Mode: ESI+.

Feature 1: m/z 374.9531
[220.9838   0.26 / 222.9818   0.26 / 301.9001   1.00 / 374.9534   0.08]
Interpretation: Formula only (level 4): C16H8BrClN2O2, [M+H]+. Observed at 8.8 min.

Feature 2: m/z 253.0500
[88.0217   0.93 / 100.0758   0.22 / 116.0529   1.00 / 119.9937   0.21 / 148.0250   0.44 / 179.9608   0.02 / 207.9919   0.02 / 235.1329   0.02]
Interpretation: Likely formula C8H16N2OS3 ([M+H]+, ion C8H17N2OS3+). Estimated probability 0.99. Observed at 8.3 min.
Peak formulas, by exact mass: 88.0217 C3H6NS+; 100.0758 C5H10NO+; 116.0529 C5H10NS+; 119.9937 C3H6NS2+; 148.0250 C5H10NS2+
Ranked candidates for C8H16N2OS3 [M+H]+: 7% CCN(CC)C(=S)SSC(=O)N(C)C (in silico); 6% CCN(CC)C(=O)SSC(=S)N(C)C (in silico); 87% not listed

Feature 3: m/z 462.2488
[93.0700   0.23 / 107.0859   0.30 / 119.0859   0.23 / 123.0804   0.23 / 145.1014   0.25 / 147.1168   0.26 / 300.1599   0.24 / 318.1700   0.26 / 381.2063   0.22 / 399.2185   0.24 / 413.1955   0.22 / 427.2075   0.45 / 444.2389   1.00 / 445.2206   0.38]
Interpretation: Ion formula C25H36NO7+; adduct and structure open. Estimated probability 0.91. Observed at 8.7 min.
Peak formulas, by exact mass: 93.0700 C7H9+; 107.0859 C8H11+; 119.0859 C9H11+; 123.0804 C8H11O+; 145.1014 C11H13+; 147.1168 C11H15+; 300.1599 C18H22NO3+; 318.1700 C18H24NO4+; 381.2063 C24H29O4+; 413.1955 C24H29O6+; 444.2389 C25H34NO6+

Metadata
Source given for the study: Ocean Environmental Samples
Instrument: Q Exactive
Method: Q Exactive
Title: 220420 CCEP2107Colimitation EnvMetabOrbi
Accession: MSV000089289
